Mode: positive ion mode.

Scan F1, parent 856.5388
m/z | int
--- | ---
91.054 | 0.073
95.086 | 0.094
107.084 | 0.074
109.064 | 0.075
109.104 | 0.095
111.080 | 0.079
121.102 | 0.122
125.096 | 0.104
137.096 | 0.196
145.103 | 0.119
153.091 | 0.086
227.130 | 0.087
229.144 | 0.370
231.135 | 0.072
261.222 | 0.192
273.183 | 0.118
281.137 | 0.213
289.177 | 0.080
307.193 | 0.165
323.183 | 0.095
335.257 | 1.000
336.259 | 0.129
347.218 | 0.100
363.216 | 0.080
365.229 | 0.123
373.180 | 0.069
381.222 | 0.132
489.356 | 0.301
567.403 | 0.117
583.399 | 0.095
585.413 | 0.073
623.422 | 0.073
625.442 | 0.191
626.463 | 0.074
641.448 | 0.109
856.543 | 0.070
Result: No annotation. tR 8.9 min.

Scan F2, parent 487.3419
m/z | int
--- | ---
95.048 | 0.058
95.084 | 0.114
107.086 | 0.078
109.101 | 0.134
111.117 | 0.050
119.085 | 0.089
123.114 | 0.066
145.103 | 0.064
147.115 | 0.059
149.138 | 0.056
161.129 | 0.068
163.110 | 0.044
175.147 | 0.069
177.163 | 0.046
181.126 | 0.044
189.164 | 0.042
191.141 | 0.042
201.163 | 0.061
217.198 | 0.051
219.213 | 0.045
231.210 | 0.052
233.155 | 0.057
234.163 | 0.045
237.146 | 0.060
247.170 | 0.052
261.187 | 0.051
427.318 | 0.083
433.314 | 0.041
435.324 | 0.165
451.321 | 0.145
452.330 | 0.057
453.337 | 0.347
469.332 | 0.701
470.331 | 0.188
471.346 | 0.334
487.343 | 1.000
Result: Ion formula C30H47O5+; adduct and structure open. tR 9.0 min.
Assigned peaks: 95.048 = C6H7O+; 95.084 = C7H11+; 107.086 = C8H11+; 109.101 = C8H13+; 111.117 = C8H15+; 119.085 = C9H11+; 145.103 = C11H13+; 147.115 = C11H15+; 163.110 = C11H15O+; 175.147 = C13H19+; 177.163 = C13H21+; 189.164 = C14H21+; 191.141 = C13H19O+; 201.163 = C15H21+; 219.213 = C16H27+; 231.210 = C17H27+; 233.155 = C15H21O2+; 237.146 = C14H21O3+; 247.170 = C16H23O2+; 261.187 = C17H25O2+; 427.318 = C28H43O3+ loss of C2H4O2; 433.314 = C30H41O2+ loss of 3 H2O; 451.321 = C30H43O3+ loss of 2 H2O; 469.332 = C30H45O4+ loss of H2O; 487.343 = precursor

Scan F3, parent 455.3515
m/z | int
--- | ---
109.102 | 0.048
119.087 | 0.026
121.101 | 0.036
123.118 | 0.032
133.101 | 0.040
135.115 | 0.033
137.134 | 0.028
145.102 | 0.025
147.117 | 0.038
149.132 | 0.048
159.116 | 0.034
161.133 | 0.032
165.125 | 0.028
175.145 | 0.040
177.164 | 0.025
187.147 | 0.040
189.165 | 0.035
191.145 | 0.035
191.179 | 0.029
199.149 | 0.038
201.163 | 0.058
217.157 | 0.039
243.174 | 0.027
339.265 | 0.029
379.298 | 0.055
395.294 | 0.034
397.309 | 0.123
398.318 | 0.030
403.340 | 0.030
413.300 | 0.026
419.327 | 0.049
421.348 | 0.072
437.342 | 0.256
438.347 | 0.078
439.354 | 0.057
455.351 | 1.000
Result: Ion formula C30H47O3+; adduct and structure open. tR 9.0 min.
Assigned peaks: 109.102 = C8H13+; 119.087 = C9H11+; 123.118 = C9H15+; 135.115 = C10H15+; 137.134 = C10H17+; 145.102 = C11H13+; 147.117 = C11H15+; 149.132 = C11H17+; 159.116 = C12H15+; 161.133 = C12H17+; 165.125 = C11H17O+; 177.164 = C13H21+; 187.147 = C14H19+; 189.165 = C14H21+; 191.179 = C14H23+; 199.149 = C15H19+; 201.163 = C15H21+; 217.157 = C15H21O+; 243.174 = C17H23O+; 339.265 = C24H35O+ loss of C6H12O2; 379.298 = C27H39O+ loss of C3H8O2; 395.294 = C27H39O2+ loss of C3H8O; 397.309 = C27H41O2+ loss of C3H6O; 413.300 = C27H41O3+ loss of C3H6; 419.327 = C30H43O+ loss of 2 H2O; 437.342 = C30H45O2+ loss of H2O; 455.351 = precursor

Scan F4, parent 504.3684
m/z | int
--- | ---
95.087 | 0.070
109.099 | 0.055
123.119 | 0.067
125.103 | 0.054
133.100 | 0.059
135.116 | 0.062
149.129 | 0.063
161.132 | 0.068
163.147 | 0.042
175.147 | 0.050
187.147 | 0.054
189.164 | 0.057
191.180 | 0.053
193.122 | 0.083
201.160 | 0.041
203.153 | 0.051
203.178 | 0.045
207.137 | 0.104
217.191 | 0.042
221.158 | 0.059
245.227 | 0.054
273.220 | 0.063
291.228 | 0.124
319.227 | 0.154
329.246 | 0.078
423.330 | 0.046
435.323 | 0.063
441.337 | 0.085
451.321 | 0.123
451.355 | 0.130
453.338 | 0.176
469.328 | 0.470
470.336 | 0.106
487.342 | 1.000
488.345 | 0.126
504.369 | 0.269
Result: Ion C30H50NO5+, likely [M+NH4]+ of C30H46O5; structure open. tR 9.0 min.
Assigned peaks: 95.087 = C7H11+; 109.099 = C8H13+; 135.116 = C10H15+; 161.132 = C12H17+; 163.147 = C12H19+; 175.147 = C13H19+; 187.147 = C14H19+; 189.164 = C14H21+; 191.180 = C14H23+; 193.122 = C12H17O2+; 203.178 = C15H23+; 207.137 = C13H19O2+; 245.227 = C18H29+; 273.220 = C19H29O+; 291.228 = C19H31O2+; 319.227 = C20H31O3+ loss of C10H19NO2; 329.246 = C22H33O2+ loss of C8H17NO3; 441.337 = C29H45O3+ loss of CH5NO2; 451.321 = C30H43O3+ loss of 2 H2O + NH3; 469.328 = C30H45O4+ loss of H2O + NH3; 487.342 = C30H47O5+ loss of NH3; 504.369 = precursor

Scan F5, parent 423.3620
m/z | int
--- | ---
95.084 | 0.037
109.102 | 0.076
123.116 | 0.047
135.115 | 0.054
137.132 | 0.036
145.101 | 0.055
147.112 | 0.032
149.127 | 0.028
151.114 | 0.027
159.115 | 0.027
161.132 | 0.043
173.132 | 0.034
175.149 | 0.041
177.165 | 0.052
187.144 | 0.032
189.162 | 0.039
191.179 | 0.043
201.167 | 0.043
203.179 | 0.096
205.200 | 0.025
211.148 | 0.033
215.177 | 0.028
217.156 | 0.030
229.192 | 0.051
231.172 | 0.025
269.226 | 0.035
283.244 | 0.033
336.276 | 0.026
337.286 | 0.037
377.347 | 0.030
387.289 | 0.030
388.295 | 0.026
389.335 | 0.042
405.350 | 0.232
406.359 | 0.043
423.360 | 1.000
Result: Ion formula C30H47O+; adduct and structure open. tR 9.0 min.
Assigned peaks: 95.084 = C7H11+; 109.102 = C8H13+; 123.116 = C9H15+; 135.115 = C10H15+; 137.132 = C10H17+; 145.101 = C11H13+; 159.115 = C12H15+; 161.132 = C12H17+; 173.132 = C13H17+; 175.149 = C13H19+; 177.165 = C13H21+; 189.162 = C14H21+; 191.179 = C14H23+; 203.179 = C15H23+; 211.148 = C16H19+; 215.177 = C16H23+; 217.156 = C15H21O+; 229.192 = C17H25+ loss of C13H22O; 231.172 = C16H23O+ loss of C14H24; 269.226 = C20H29+ loss of C10H18O; 283.244 = C21H31+ loss of C9H16O; 337.286 = C25H37+ loss of C5H10O; 405.350 = C30H45+ loss of H2O; 423.360 = precursor

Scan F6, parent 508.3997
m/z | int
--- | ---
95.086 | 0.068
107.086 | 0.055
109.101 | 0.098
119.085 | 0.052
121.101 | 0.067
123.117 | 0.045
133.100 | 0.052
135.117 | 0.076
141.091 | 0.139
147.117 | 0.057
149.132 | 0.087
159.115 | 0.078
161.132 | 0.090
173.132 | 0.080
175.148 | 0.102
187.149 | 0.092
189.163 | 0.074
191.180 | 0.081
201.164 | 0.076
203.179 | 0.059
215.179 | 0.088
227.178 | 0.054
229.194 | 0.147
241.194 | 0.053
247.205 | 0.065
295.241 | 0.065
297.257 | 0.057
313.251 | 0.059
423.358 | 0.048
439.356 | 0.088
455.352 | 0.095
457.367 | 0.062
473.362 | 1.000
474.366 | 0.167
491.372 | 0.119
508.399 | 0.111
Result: Ion C30H54NO5+, likely [M+NH4]+ of C30H50O5; structure open. tR 9.1 min.
Assigned peaks: 95.086 = C7H11+; 107.086 = C8H11+; 109.101 = C8H13+; 119.085 = C9H11+; 123.117 = C9H15+; 135.117 = C10H15+; 141.091 = C8H13O2+; 147.117 = C11H15+; 149.132 = C11H17+; 159.115 = C12H15+; 161.132 = C12H17+; 173.132 = C13H17+; 175.148 = C13H19+; 187.149 = C14H19+; 189.163 = C14H21+; 191.180 = C14H23+; 201.164 = C15H21+; 203.179 = C15H23+; 215.179 = C16H23+; 227.178 = C17H23+; 229.194 = C17H25+; 241.194 = C18H25+; 247.205 = C17H27O+; 455.352 = C30H47O3+ loss of 2 H2O + NH3; 473.362 = C30H49O4+ loss of H2O + NH3; 491.372 = C30H51O5+ loss of NH3; 508.399 = precursor

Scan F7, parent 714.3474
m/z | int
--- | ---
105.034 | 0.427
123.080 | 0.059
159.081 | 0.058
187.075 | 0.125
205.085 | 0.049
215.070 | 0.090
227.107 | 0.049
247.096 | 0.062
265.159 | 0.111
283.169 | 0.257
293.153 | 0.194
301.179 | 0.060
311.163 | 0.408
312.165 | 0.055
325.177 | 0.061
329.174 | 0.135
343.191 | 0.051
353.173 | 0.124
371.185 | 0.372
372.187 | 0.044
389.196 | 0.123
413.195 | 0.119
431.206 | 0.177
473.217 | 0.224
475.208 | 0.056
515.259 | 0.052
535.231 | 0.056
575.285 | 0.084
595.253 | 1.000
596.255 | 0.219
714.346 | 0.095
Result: Ion C38H52NO12+, likely [M+NH4]+ of C38H48O12; structure open. tR 9.1 min.
Assigned peaks: 105.034 = C7H5O+; 123.080 = C8H11O+; 159.081 = C11H11O+; 187.075 = C12H11O2+; 205.085 = C12H13O3+; 215.070 = C13H11O3+; 227.107 = C15H15O2+; 247.096 = C14H15O4+; 265.159 = C19H21O+; 283.169 = C19H23O2+; 293.153 = C20H21O2+; 301.179 = C19H25O3+; 311.163 = C20H23O3+; 325.177 = C21H25O3+; 329.174 = C20H25O4+; 343.191 = C21H27O4+; 353.173 = C22H25O4+; 371.185 = C22H27O5+; 389.196 = C22H29O6+; 413.195 = C24H29O6+; 431.206 = C24H31O7+; 473.217 = C26H33O8+; 475.208 = C29H31O6+; 515.259 = C29H39O8+ loss of C9H13NO4; 535.231 = C31H35O8+ loss of C7H17NO4; 575.285 = C31H43O10+ loss of C7H9NO2; 595.253 = C33H39O10+ loss of C5H13NO2; 714.346 = precursor

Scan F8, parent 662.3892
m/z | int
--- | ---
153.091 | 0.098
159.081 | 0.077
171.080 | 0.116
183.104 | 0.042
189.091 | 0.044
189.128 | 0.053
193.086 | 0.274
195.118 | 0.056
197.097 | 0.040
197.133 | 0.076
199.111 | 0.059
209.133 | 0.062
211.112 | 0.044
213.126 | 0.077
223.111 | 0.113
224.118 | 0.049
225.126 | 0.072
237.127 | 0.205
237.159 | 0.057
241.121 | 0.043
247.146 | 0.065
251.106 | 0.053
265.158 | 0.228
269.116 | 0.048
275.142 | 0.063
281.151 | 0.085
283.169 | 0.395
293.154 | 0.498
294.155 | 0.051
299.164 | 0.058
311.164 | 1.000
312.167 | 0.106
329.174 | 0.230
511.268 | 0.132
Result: Ion C36H56NO10+, likely [M+NH4]+ of C36H52O10; structure open. Class: Prenol lipids. tR 9.1 min.
Assigned peaks: 153.091 = C9H13O2+; 159.081 = C11H11O+; 171.080 = C12H11O+; 189.091 = C12H13O2+; 189.128 = C13H17O+; 193.086 = C11H13O3+; 195.118 = C15H15+; 197.097 = C14H13O+; 197.133 = C15H17+; 199.111 = C14H15O+; 209.133 = C16H17+; 211.112 = C15H15O+; 213.126 = C15H17O+; 223.111 = C16H15O+; 225.126 = C16H17O+; 237.127 = C17H17O+; 241.121 = C16H17O2+; 247.146 = C19H19+; 251.106 = C17H15O2+; 265.158 = C19H21O+; 269.116 = C17H17O3+; 275.142 = C20H19O+; 281.151 = C19H21O2+; 283.169 = C19H23O2+; 293.154 = C20H21O2+; 299.164 = C19H23O3+; 311.164 = C20H23O3+; 329.174 = C20H25O4+
Chance of each structure for C36H52O10 [M+NH4]+: CCCCCCCC(O)C(O)C=CC=CC(=O)OC1C(C)C2(O)C(C=C(CO)CC3(O)C(=O)C(C)=CC32)C2C(C)(C)C12OC(C)=O, p=0.16; something else, p=0.84

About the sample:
Sample origin: Euphorbia cyparissias
Mass spectrometer: Maxis II q-TOF
Study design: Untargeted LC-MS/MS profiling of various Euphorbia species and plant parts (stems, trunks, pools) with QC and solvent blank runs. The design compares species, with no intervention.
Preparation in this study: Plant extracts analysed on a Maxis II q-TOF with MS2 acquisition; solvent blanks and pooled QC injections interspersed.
Title: Various plant parts
